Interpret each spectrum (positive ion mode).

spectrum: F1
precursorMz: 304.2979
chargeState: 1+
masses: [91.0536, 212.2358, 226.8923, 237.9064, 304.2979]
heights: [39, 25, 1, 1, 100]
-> Composition C21H38N+; not identified further. Observed at 9.3 min.
Peak assignments: 91.0536 C7H7+; 212.2358 C14H30N+ (C7H8 lost); 304.2979 precursor

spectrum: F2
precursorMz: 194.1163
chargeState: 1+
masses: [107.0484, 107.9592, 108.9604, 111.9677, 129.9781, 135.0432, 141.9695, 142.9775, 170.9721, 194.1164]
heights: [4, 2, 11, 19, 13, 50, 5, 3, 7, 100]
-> Composition C11H16NO2+; not identified further. Observed at 13.3 min.
Candidates for C11H16NO2 [M]+, with the chance of each: (4-carboxyphenyl)methyl-trimethylazanium, C[N+](C)(C)Cc1ccc(C(=O)O)cc1: 0.30; not listed: 0.70
Peak assignments: 107.0484 C7H7O+ (C4H9NO lost); 135.0432 C8H7O2+ (C3H9N lost); 194.1164 precursor

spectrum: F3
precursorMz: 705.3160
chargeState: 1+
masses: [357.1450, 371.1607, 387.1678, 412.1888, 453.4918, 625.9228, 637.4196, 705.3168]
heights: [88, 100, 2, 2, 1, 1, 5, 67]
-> No confident match or formula. Observed at 12.7 min.

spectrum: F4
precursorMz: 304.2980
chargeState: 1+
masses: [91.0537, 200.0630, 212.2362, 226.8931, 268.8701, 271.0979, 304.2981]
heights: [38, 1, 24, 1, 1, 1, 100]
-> Composition C21H38N+; not identified further. Observed at 9.4 min.
Peak assignments: 91.0537 C7H7+; 212.2362 C14H30N+ (C7H8 lost); 304.2981 precursor

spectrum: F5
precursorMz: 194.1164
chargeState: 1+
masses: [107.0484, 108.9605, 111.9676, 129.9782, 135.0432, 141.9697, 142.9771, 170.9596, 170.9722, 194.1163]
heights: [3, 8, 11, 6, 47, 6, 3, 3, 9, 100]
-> Composition C11H16NO2+; not identified further. Observed at 13.5 min.
Candidates for C11H16NO2 [M]+, with the chance of each: (4-carboxyphenyl)methyl-trimethylazanium, C[N+](C)(C)Cc1ccc(C(=O)O)cc1: 0.30; not listed: 0.70
Peak assignments: 107.0484 C7H7O+ (C4H9NO lost); 135.0432 C8H7O2+ (C3H9N lost); 194.1163 precursor

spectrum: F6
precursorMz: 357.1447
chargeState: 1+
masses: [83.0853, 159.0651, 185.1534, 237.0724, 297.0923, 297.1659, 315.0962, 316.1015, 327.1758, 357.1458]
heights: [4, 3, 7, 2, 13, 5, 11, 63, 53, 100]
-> No confident match or formula. Observed at 12.0 min.

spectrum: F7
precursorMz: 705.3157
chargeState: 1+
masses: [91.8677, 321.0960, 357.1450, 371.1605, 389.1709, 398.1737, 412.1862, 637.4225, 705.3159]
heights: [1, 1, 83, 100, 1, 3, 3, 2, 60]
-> Level 4: C37H42F2N6O6 | [M+H]+. Observed at 12.4 min.

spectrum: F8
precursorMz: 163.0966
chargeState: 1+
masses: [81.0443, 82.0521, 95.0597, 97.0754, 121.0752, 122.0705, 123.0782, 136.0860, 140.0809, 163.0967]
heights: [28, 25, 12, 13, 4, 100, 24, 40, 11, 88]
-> Composition C8H11N4+; not identified further. Observed at 11.6 min.
Peak assignments: 81.0443 C4H5N2+ (C4H6N2 lost); 95.0597 C5H7N2+ (C3H4N2 lost); 97.0754 C5H9N2+ (C3H2N2 lost); 121.0752 C7H9N2+ (CH2N2 lost); 122.0705 C6H8N3+ (C2H3N lost); 123.0782 C6H9N3+•; 136.0860 C7H10N3+ (HCN lost); 163.0967 precursor

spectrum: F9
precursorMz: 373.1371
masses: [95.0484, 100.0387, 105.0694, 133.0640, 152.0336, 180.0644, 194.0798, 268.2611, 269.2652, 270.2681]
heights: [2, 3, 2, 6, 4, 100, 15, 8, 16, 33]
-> No confident match or formula. Observed at 9.2 min.

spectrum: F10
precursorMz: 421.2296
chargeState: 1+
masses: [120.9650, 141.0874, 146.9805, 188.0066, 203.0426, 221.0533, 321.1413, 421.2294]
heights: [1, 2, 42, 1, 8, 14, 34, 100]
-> Composition C18H39NaO7P+; not identified further. Likely class: Organic phosphoric acids and derivatives. Observed at 10.3 min.
Peak assignments: 141.0874 C6H14NaO2+; 146.9805 C2H5NaO4P+; 203.0426 C6H13NaO4P+; 221.0533 C6H15NaO5P+; 321.1413 C12H27NaO6P+; 421.2294 precursor

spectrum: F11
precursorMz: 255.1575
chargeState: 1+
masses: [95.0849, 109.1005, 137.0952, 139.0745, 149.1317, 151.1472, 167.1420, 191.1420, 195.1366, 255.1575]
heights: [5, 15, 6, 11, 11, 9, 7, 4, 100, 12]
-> Composition C14H23O4+; not identified further. Observed at 8.2 min.
Peak assignments: 95.0849 C7H11+; 109.1005 C8H13+; 137.0952 C9H13O+; 139.0745 C8H11O2+; 149.1317 C11H17+; 151.1472 C11H19+; 167.1420 C11H19O+ (C3H4O3 lost); 191.1420 C13H19O+ (CH2O2 + H2O lost); 195.1366 C12H19O2+ (C2H4O2 lost); 255.1575 precursor

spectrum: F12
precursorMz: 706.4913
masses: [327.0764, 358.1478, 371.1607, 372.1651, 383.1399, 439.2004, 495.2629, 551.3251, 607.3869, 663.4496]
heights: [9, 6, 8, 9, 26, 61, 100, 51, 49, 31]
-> Unknown. Observed at 12.1 min.

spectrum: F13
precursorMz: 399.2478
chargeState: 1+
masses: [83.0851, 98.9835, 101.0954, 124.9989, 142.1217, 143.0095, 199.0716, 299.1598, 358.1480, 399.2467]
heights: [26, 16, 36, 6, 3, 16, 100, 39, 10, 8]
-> Level 2: Tri(butoxyethyl)phosphate | C18H39O7P | [M+H]+ | CCCCOCCOP(=O)(OCCOCCCC)OCCOCCCC. Observed at 10.4 min.
Peak assignments: 83.0851 C6H11+; 98.9835 H4O4P+; 101.0954 C6H13O+ (*CCOCCCC); 124.9989 C2H6O4P+; 143.0095 C2H8O5P+; 199.0716 C6H16O5P+; 299.1598 C12H28O6P+ (*OP(=O)(OCCOCCCC)OCCOCCCC); 399.2467 precursor

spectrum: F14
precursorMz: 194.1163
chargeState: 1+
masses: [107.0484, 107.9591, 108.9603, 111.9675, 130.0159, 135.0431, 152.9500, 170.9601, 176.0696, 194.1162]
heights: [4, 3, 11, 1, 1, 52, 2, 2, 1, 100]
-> Composition C11H16NO2+; not identified further. Observed at 9.9 min.
Candidates for C11H16NO2 [M]+, with the chance of each: (4-carboxyphenyl)methyl-trimethylazanium, C[N+](C)(C)Cc1ccc(C(=O)O)cc1: 0.30; not listed: 0.70
Peak assignments: 107.0484 C7H7O+ (C4H9NO lost); 135.0431 C8H7O2+ (C3H9N lost); 194.1162 precursor

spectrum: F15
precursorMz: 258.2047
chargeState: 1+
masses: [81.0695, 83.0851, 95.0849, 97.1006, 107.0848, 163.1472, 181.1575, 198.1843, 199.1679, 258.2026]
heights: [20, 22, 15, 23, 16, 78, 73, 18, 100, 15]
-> Composition C14H28NO3+; not identified further. Observed at 8.6 min.
Peak assignments: 81.0695 C6H9+; 83.0851 C6H11+; 95.0849 C7H11+; 97.1006 C7H13+; 107.0848 C8H11+; 163.1472 C12H19+ (C2H9NO3 lost); 181.1575 C12H21O+ (C2H7NO2 lost); 198.1843 C12H24NO+ (C2H4O2 lost); 199.1679 C12H23O2+ (C2H5NO lost); 258.2026 precursor

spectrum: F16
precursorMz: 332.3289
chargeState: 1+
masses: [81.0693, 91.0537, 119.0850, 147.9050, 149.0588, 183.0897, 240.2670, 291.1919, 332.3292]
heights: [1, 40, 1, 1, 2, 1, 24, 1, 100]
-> Composition C23H42N+; not identified further. Observed at 9.9 min.
Peak assignments: 91.0537 C7H7+; 240.2670 C16H34N+ (C7H8 lost); 332.3292 precursor

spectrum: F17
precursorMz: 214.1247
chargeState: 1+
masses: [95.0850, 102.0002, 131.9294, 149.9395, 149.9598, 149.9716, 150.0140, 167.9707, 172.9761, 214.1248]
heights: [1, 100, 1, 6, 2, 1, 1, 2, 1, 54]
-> Octhilinone, CCCCCCCCn1sccc1=O; C11H19NOS, [M+H]+. No standard was run. Observed at 9.4 min.
Candidates for C11H19NOS [M+H]+, with the chance of each: Octhilinone, CCCCCCCCn1sccc1=O: 0.93; 2-octoxy-1,3-thiazole, CCCCCCCCOc1nccs1: 0.03; not listed: 0.04
Peak assignments: 102.0002 C3H4NOS+; 214.1248 precursor

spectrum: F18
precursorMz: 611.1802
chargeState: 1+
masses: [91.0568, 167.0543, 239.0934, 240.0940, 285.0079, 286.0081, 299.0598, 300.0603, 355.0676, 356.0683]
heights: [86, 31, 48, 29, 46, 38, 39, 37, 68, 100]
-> Not annotated. Observed at 10.7 min.

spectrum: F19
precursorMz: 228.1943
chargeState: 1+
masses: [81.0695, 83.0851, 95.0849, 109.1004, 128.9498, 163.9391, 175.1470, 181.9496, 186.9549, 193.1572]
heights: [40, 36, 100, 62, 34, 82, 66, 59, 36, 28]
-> Composition C13H26NO2+; not identified further. Observed at 7.9 min.
Peak assignments: 81.0695 C6H9+; 83.0851 C6H11+; 95.0849 C7H11+; 109.1004 C8H13+; 175.1470 C13H19+ (2 H2O + NH3 lost); 193.1572 C13H21O+ (H2O + NH3 lost)

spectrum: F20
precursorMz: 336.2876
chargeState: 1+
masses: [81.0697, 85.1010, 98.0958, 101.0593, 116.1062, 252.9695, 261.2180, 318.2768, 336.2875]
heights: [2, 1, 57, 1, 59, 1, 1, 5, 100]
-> Ion C21H38NO2+, likely [M+H]+ of C21H37NO2; structure open. Observed at 8.3 min.
Peak assignments: 98.0958 C6H12N+; 116.1062 C6H14NO+; 318.2768 C21H36NO+ (H2O lost); 336.2875 precursor

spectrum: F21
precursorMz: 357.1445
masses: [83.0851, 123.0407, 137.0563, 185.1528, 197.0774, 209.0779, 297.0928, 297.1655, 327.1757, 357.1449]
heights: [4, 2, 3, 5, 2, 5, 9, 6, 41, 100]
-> Not annotated. Observed at 11.5 min.

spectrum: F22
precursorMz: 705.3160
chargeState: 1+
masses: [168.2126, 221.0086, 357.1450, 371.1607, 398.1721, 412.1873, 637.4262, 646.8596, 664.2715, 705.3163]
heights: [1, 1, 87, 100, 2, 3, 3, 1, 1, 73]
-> Unassigned. Observed at 12.6 min.

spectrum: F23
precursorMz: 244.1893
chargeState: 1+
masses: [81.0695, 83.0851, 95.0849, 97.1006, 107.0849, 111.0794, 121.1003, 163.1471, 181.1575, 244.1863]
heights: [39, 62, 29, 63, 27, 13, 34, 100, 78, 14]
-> Composition C13H26NO3+; not identified further. Observed at 8.3 min.
Peak assignments: 81.0695 C6H9+; 83.0851 C6H11+; 95.0849 C7H11+; 97.1006 C7H13+; 107.0849 C8H11+; 111.0794 C7H11O+; 121.1003 C9H13+; 163.1471 C12H19+ (CH7NO3 lost); 181.1575 C12H21O+ (CH5NO2 lost); 244.1863 precursor

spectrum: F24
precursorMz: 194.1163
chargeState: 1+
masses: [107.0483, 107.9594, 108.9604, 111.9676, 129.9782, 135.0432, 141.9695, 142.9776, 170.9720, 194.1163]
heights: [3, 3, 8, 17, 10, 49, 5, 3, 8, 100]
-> Composition C11H16NO2+; not identified further. Observed at 13.4 min.
Candidates for C11H16NO2 [M]+, with the chance of each: (4-carboxyphenyl)methyl-trimethylazanium, C[N+](C)(C)Cc1ccc(C(=O)O)cc1: 0.30; not listed: 0.70
Peak assignments: 107.0483 C7H7O+ (C4H9NO lost); 135.0432 C8H7O2+ (C3H9N lost); 194.1163 precursor

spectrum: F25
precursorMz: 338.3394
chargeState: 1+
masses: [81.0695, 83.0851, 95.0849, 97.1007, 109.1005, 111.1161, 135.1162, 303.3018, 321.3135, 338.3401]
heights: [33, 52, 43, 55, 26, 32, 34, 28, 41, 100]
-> Composition C22H44NO+; not identified further. Likely class: Fatty Acyls. Observed at 11.2 min.
Peak assignments: 81.0695 C6H9+; 83.0851 C6H11+; 95.0849 C7H11+; 97.1007 C7H13+; 109.1005 C8H13+; 111.1161 C8H15+; 135.1162 C10H15+; 303.3018 C22H39+ (H2O + NH3 lost); 321.3135 C22H41O+ (NH3 lost); 338.3401 precursor

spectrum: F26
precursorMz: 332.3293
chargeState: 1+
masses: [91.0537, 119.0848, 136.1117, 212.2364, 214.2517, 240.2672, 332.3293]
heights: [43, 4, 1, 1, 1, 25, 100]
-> Composition C23H42N+; not identified further. Observed at 9.7 min.
Peak assignments: 91.0537 C7H7+; 119.0848 C9H11+; 240.2672 C16H34N+ (C7H8 lost); 332.3293 precursor

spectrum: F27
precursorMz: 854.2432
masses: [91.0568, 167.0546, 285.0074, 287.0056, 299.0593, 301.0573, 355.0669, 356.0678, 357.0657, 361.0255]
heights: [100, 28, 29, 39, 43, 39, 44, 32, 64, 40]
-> Unassigned. Observed at 11.2 min.

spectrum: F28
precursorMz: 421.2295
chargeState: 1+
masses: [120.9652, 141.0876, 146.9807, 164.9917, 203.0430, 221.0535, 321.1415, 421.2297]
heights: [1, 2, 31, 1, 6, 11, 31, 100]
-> Composition C18H39NaO7P+; not identified further. Observed at 10.4 min.
Peak assignments: 141.0876 C6H14NaO2+; 146.9807 C2H5NaO4P+; 203.0430 C6H13NaO4P+; 221.0535 C6H15NaO5P+; 321.1415 C12H27NaO6P+; 421.2297 precursor

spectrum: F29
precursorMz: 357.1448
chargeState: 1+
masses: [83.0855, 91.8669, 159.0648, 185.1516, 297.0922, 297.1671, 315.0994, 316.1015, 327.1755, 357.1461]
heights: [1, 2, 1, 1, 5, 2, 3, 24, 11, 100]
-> No annotation. Observed at 12.3 min.

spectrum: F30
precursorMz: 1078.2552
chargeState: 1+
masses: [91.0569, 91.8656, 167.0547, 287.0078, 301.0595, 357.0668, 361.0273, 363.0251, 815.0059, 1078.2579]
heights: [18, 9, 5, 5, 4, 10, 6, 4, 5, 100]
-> Unknown. Observed at 12.1 min.

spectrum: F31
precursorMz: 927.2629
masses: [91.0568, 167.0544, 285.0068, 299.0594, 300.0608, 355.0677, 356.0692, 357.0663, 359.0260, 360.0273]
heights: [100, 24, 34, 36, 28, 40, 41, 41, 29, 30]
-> No annotation. Observed at 12.8 min.

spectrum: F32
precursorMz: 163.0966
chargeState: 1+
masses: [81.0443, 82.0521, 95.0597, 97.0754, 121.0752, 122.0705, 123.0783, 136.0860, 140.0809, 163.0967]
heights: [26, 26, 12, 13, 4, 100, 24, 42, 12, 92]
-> Composition C8H11N4+; not identified further. Observed at 11.4 min.
Peak assignments: 81.0443 C4H5N2+ (C4H6N2 lost); 95.0597 C5H7N2+ (C3H4N2 lost); 97.0754 C5H9N2+ (C3H2N2 lost); 121.0752 C7H9N2+ (CH2N2 lost); 122.0705 C6H8N3+ (C2H3N lost); 123.0783 C6H9N3+•; 136.0860 C7H10N3+ (HCN lost); 163.0967 precursor

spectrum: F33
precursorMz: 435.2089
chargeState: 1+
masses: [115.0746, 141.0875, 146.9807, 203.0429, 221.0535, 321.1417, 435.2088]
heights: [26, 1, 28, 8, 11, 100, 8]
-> Ion C18H37NaO8P+, likely [M+Na]+ of C18H37O8P; structure open. Observed at 10.1 min.
Candidates for C18H37O8P [M+Na]+, with the chance of each: bis(2-butoxyethyl) 2-(4-oxobutoxy)ethyl phosphate, CCCCOCCOP(=O)(OCCOCCCC)OCCOCCCC=O: 0.11; CCCCOCCOP(=O)(OCCOCCCC)OCCOC(=O)CCC (in silico): 0.08; CCCCOCCOP(=O)(OCCOCCCC)OCCOC(=O)C(C)C (in silico): 0.03; not listed: 0.78
Peak assignments: 115.0746 C6H11O2+; 146.9807 C2H5NaO4P+; 203.0429 C6H13NaO4P+; 221.0535 C6H15NaO5P+; 321.1417 C12H27NaO6P+; 435.2088 precursor

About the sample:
Mass spectrometer: Q Exactive
Run type: blank
Project: IIN - MART2018 Sea Spray Aerosol
Tags: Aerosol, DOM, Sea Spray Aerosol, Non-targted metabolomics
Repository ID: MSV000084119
